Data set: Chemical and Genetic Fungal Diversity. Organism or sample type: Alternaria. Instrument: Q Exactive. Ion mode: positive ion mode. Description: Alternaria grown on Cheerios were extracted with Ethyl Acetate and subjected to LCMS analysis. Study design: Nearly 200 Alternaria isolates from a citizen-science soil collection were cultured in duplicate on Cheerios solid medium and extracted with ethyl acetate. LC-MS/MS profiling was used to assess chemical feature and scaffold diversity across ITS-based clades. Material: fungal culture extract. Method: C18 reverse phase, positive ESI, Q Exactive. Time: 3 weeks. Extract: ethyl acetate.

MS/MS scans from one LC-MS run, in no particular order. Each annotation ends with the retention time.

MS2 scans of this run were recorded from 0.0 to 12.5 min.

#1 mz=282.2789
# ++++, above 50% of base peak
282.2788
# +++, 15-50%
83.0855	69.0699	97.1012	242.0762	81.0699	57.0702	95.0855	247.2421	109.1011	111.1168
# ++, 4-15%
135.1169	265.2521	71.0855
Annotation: Fragments: 83.0855 C6H11+, 69.0699 C5H9+. The ion is C18H36NO+. Likely class: Fatty Acyls. Retention 526 s.

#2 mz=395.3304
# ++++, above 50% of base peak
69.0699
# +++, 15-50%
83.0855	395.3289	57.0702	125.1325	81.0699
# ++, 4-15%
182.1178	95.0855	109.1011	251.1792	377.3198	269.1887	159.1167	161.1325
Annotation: Peaks explained: 125.1325 C9H17+, 83.0855 C6H11+, 69.0699 C5H9+, 57.0702 C4H9+. C28H43O+; most likely C28H42O as [M+H]+. No structure assigned. Retention 524 s.
Possible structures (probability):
CC(C)C(C)C=CC(C)C1CC=C2C3=C(CCC21C)C1(C)CCC(O)CC1=CC3 as [M+H]+, p=0.34
Cerevisterol, CC(C)C(C)C=CC(C)C1CCC2C3=CC(O)C4(O)CC(O)CCC4(C)C3CCC21C as [M+H-2H2O]+, p=0.14
not listed, p=0.52

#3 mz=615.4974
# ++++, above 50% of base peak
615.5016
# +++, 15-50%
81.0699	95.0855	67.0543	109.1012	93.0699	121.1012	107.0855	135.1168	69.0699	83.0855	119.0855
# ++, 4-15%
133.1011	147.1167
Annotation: Fragments: 95.0855 C7H11+, 81.0699 C6H9+. C39H67O5+; most likely C39H66O5 as [M+H]+. No structure assigned. Likely class: Glycerolipids. Retention 514 s.

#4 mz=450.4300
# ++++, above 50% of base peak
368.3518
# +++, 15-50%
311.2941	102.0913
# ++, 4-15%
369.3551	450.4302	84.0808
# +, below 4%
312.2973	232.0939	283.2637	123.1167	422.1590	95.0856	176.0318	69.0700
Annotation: The ion is C29H56NO2+. Retention 520 s.

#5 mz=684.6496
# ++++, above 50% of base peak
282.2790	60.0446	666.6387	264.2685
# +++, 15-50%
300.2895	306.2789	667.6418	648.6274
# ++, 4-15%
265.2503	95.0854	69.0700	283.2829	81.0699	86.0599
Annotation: Fragment formulas: 666.6387 C42H84NO4+, 306.2789 C20H36NO+, 300.2895 C18H38NO2+, 282.2790 C18H36NO+, 264.2685 C18H34N+, 60.0446 C2H6NO+. The ion is C42H86NO5+. Likely class: Sphingolipids. Retention 554 s.

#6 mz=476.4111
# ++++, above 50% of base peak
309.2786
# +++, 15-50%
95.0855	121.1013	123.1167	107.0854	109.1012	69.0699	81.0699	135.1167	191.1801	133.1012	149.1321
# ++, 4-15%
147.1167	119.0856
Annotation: Main product ions: 309.2786 C20H37O2+, 95.0855 C7H11+. C30H54NO3+; most likely C30H50O3 as [M+NH4]+. No structure assigned. Likely class: Prenol lipids. Retention 521 s.

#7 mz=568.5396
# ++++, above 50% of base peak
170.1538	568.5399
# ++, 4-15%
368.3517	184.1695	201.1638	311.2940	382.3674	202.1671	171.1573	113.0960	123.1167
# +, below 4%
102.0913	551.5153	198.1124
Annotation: Ion C34H70N3O3+; neutral C34H69N3O3, RDBE 2; structure open. Retention 503 s.

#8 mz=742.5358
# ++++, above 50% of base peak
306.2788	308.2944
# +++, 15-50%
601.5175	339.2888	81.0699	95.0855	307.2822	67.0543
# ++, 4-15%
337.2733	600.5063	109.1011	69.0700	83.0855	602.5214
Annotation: Main product ions: 601.5175 C39H69O4+, 308.2944 C20H38NO+, 306.2788 C20H36NO+. PE 36:3, C41H76NO8P, [M+H]+; phosphatidylethanolamine by its class-specific fragments. Retention 516 s.

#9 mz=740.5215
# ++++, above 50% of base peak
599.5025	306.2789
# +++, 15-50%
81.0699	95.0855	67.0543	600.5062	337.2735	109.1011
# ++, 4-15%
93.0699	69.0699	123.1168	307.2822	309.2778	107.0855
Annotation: Level 3: PE 36:4 | C41H74NO8P | [M+H]+. Retention 522 s.

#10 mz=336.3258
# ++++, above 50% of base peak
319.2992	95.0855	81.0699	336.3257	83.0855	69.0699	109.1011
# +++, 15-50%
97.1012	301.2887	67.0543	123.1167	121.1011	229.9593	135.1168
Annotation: C22H42NO+; most likely C22H41NO as [M+H]+. No structure assigned. Retention 526 s.

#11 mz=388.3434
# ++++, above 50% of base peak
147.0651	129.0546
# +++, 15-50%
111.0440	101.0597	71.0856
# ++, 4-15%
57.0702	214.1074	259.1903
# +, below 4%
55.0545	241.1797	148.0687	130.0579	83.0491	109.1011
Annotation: Di(2-ethylhexyl) adipate, CCCCC(CC)COC(=O)CCCCC(=O)OCC(CC)CCCC; C22H42O4, [M+NH4]+. No standard was run. Likely class: Fatty Acyls. Retention 555 s.
Possible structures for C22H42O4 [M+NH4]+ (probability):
Di(2-ethylhexyl) adipate, CCCCC(CC)COC(=O)CCCCC(=O)OCC(CC)CCCC, p=0.92
not listed, p=0.08

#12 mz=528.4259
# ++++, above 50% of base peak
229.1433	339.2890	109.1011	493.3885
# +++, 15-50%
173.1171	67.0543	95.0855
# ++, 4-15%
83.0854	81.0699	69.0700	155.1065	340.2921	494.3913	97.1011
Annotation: Fragments: 339.2890 C21H39O3+, 229.1433 C12H21O4+. C30H58NO6+; most likely C30H54O6 as [M+NH4]+. No structure assigned. Likely class: Glycerolipids. Retention 551 s.

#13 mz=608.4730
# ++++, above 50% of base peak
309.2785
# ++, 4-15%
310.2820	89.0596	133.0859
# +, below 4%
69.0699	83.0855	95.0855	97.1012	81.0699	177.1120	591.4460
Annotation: C32H66NO9+; most likely C32H62O9 as [M+NH4]+. No structure assigned. Likely class: Fatty Acyls. Retention 509 s.
Possible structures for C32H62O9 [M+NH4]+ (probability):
CCCCCCCCC=CCCCCCCCC(=O)OCCOCCOCCOCCOCCOCCOCCO (in silico), p=0.21
not listed, p=0.79

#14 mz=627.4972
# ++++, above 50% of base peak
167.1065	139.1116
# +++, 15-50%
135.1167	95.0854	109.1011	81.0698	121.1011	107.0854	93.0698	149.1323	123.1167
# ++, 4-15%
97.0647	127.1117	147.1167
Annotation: Assigned ions: 167.1065 C10H15O2+, 139.1116 C9H15O+, 135.1167 C10H15+, 109.1011 C8H13+, 95.0854 C7H11+, 81.0698 C6H9+. Ion formula probably C40H67O5+. Retention 518 s.

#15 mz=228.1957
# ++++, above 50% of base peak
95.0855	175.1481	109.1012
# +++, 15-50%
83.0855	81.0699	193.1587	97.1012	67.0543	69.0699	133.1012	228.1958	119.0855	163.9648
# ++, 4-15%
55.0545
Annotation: Fragments: 193.1587 C13H21O+, 175.1481 C13H19+, 109.1012 C8H13+, 95.0855 C7H11+, 83.0855 C6H11+, 81.0699 C6H9+. The ion is C13H26NO2+. Likely class: Fatty Acyls. Retention 506 s.

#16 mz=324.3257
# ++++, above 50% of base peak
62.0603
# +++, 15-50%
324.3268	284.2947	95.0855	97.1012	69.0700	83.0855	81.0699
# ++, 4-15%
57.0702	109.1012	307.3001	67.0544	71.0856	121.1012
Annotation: Peaks explained: 284.2947 C18H38NO+, 97.1012 C7H13+, 95.0855 C7H11+, 62.0603 C2H8NO+. The ion is C21H42NO+. Retention 537 s.

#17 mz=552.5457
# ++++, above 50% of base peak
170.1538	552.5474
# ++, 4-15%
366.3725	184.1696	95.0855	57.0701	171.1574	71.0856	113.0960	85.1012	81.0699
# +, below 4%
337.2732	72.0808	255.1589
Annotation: C34H70N3O2+; most likely C34H69N3O2 as [M+H]+. No structure assigned. Retention 541 s.
Possible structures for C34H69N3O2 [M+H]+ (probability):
CCCCCCCCCCCCCCCCCCCC(=O)NCCCCNCCCNC(=O)CCCCCC (in silico), p=0.12
not listed, p=0.88

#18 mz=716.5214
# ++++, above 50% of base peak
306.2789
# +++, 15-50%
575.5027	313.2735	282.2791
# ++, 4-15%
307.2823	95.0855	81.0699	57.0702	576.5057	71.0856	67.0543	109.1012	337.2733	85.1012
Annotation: Lipid PE 34:2 (C39H74NO8P, [M+H]+); chains and positions are not fixed. Retention 511 s.

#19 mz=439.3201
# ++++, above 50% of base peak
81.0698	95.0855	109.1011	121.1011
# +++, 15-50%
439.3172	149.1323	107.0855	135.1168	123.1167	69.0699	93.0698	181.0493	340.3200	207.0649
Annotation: Fragment formulas: 121.1011 C9H13+, 109.1011 C8H13+, 95.0855 C7H11+, 81.0698 C6H9+. The ion is C29H43O3+. Likely class: Prenol lipids. Retention 527 s.
Possible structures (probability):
CC(C)=CCCC(C)=CCCC(C)=CCCC(C)(O)CCC12OC1(C)C(=O)C(C)=C(C)C2=O as [M+H-H2O]+, p=0.18
CC(C)=CCCC(C)=CCCC(C)=CCCC(C)(O)CCC1=C(C)C(=O)C2(C)OC2(C)C1=O as [M+H-H2O]+, p=0.07
CC(C)=CCCC(C)=CCCC(C)=CCCC1(C)CCc2c(C=O)c(O)c(C)c(C)c2O1 as [M+H]+, p=0.07
not listed, p=0.68

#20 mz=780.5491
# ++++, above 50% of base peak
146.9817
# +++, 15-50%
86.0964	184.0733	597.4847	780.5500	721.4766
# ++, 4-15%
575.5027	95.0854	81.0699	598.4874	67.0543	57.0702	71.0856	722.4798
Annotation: Peaks explained: 721.4766 C39H71NaO8P+, 146.9817 C2H5NaO4P+, 95.0854 C7H11+, 86.0964 C5H12N+, 81.0699 C6H9+, 67.0543 C5H7+. C42H80NNaO8P+; most likely C42H80NO8P as [M+Na]+. No structure assigned. Likely class: Glycerophospholipids. Retention 514 s.

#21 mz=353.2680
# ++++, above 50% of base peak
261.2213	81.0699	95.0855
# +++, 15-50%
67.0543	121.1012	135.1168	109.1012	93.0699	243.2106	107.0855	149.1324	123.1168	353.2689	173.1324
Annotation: The ion is C21H37O4+. Likely class: Fatty Acyls. Possibly formed in the source. Retention 542 s.

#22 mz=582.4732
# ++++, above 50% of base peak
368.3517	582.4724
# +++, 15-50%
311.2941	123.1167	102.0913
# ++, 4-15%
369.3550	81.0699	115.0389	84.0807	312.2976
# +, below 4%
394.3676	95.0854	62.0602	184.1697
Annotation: Fragments: 368.3517 C23H46NO2+, 311.2941 C20H39O2+, 123.1167 C9H15+. The ion is C34H64NO6+. Retention 518 s.

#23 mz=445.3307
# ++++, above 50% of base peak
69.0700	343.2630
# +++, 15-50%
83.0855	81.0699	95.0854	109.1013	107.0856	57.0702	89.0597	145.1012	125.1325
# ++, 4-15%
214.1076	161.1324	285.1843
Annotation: Fragment formulas: 343.2630 C23H35O2+, 83.0855 C6H11+, 69.0700 C5H9+. The ion is C28H45O4+. Retention 536 s.

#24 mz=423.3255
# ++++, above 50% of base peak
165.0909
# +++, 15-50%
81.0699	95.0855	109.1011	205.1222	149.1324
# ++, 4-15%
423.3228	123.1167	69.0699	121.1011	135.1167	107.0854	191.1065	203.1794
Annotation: Assigned ions: 205.1222 C13H17O2+, 165.0909 C10H13O2+, 149.1324 C11H17+, 109.1011 C8H13+, 95.0855 C7H11+, 81.0699 C6H9+. The ion is C29H43O2+. Likely class: Prenol lipids. Retention 545 s.
Possible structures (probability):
Vatiquinone, CC(C)=CCCC(C)=CCCC(C)=CCCC(C)(O)CCC1=C(C)C(=O)C(C)=C(C)C1=O as [M+H-H2O]+, p=0.30
CC(C)=CCCC(C)=CC=CC(C)=CCCC1(C)CCc2c(C)c(O)c(C)c(C)c2O1 as [M+H]+, p=0.10
not listed, p=0.60

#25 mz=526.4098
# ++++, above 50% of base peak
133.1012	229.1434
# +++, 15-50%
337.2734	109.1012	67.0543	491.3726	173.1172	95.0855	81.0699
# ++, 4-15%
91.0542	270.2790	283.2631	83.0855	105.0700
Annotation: The ion is C30H56NO6+. Retention 527 s.

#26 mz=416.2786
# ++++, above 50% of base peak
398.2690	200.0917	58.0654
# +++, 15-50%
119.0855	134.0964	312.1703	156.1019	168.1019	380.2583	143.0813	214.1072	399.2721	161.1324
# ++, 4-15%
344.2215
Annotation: Peaks explained: 398.2690 C25H36NO3+, 200.0917 C9H14NO4+, 156.1019 C8H14NO2+, 134.0964 C9H12N+, 119.0855 C9H11+, 58.0654 C3H8N+. C25H38NO4+; most likely C25H37NO4 as [M+H]+. No structure assigned. Retention 535 s.
Possible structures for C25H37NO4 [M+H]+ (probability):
CC1CC(C)C2C(C=CC(C3(C)OC3C)C2C(=O)C2=C(O)C(C(C)C)N(C)C2=O)C1, p=0.27
not listed, p=0.73

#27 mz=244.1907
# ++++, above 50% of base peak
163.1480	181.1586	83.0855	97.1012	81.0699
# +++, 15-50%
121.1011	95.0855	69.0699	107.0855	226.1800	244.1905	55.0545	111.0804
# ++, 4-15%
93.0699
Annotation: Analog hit: Brassylic acid | O=C(O)CCCCCCCCCCCC(=O)O | [M+H]+ | delta -0.9840 | +HN -O. (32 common, 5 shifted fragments) Formula C13H25NO3, [M+H]+. Reads as O replaced by NH (such as acid to amide). The scaffold is a hypothesis. Retention 506 s.

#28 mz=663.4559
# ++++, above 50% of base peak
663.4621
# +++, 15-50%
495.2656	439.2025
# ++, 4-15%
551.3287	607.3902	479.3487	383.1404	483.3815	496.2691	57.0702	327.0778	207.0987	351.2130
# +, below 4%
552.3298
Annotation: Tentative: Tris(2,4-di-tert-butylphenyl)phosphate (C42H63O4P, [M+H]+), CC(C)(C)c1ccc(OP(=O)(Oc2ccc(C(C)(C)C)cc2C(C)(C)C)Oc2ccc(C(C)(C)C)cc2C(C)(C)C)c(C(C)(C)C)c1, or a close isomer. Retention 542 s.
